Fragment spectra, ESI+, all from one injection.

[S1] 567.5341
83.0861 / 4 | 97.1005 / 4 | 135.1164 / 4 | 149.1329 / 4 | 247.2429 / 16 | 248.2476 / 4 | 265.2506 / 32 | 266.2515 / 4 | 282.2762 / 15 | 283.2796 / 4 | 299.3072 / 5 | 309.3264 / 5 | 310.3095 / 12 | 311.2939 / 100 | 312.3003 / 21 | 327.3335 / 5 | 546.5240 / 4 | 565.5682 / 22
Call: Ion formula C36H71O4+; adduct and structure open. Class: Fatty Acyls. (p = 0.99). Elutes at 9.8 min.

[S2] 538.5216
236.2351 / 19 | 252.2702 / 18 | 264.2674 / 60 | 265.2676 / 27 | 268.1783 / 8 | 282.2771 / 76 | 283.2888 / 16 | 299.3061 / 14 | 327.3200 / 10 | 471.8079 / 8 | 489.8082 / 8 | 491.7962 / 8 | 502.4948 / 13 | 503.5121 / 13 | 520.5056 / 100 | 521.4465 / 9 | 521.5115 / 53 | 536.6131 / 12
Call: Lipid: Cer 34:1;O2 (C34H67NO3, [M+H]+). Only the total of carbons and double bonds is known. Elutes at 9.9 min.

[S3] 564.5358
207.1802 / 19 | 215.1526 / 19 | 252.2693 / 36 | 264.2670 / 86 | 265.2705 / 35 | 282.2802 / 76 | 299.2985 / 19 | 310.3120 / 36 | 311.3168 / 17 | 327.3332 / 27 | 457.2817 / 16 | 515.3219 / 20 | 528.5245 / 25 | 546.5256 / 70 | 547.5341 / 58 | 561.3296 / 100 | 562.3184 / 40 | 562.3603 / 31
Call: Head-group and chain ions give ceramide: Cer 18:1;O2/18:1, C36H69NO3, [M+H]+. Double-bond positions are not determined. Elutes at 9.9 min.

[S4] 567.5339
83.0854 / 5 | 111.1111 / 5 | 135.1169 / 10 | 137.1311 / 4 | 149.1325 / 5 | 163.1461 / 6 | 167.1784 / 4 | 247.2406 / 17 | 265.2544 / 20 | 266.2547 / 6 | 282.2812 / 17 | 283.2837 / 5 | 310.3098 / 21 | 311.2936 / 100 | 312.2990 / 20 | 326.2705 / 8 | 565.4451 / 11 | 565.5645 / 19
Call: Ion formula C36H71O4+; adduct and structure open. Class: Fatty Acyls. (p = 0.99). Elutes at 9.7 min.

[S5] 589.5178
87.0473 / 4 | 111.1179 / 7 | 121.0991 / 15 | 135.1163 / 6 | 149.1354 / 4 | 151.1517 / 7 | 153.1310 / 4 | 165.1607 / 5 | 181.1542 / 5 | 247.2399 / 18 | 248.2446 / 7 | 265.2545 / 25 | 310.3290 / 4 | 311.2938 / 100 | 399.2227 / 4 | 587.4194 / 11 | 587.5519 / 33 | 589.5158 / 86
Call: C36H70NaO4+; most likely C36H70O4 as [M+Na]+. No structure assigned. Class: Fatty Acyls. This ion alone may not settle the call. (p = 0.91). Elutes at 9.8 min.

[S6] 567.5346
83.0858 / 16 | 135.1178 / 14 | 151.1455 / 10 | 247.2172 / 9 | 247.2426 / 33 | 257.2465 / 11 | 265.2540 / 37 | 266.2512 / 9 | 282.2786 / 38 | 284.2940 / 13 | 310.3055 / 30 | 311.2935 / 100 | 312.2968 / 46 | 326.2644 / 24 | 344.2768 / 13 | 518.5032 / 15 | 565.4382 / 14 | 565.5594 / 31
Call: Ion formula C36H71O4+; adduct and structure open. Class: Fatty Acyls. (p = 0.90). Elutes at 9.7 min.

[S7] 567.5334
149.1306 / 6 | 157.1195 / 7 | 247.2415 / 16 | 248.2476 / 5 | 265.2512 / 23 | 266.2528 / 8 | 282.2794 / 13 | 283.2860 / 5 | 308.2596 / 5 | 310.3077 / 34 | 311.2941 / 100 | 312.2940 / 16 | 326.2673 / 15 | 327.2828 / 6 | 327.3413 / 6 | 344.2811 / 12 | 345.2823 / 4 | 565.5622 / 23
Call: Ion formula C36H71O4+; adduct and structure open. Class: Fatty Acyls. (p = 0.99). Elutes at 9.8 min.

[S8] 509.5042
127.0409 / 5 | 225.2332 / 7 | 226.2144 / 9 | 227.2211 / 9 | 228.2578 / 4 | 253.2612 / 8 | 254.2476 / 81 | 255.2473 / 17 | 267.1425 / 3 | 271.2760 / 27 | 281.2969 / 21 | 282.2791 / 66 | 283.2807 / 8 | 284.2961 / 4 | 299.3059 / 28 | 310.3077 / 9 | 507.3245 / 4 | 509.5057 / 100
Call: C32H65N2O2+; most likely C32H64N2O2 as [M+H]+. No structure assigned. Class: Fatty Acyls. (p = 0.92). Elutes at 9.7 min.
Possible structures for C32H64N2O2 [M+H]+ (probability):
  N-[2-(tetradecanoylamino)ethyl]hexadecanamide, CCCCCCCCCCCCCCCC(=O)NCCNC(=O)CCCCCCCCCCCCC, p=50%
  something else, p=50%

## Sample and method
Sample origin: Homo sapiens
Acquired on: maXis impact HD
Preparation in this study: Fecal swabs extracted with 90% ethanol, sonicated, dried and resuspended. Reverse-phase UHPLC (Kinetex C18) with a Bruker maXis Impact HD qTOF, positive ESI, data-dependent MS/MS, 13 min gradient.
Material: stool (fecal swab)
Method: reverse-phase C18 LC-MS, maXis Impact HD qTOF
Extract: 90% ethanol-water
Study: American Gut Phase 1 - Metabolomics
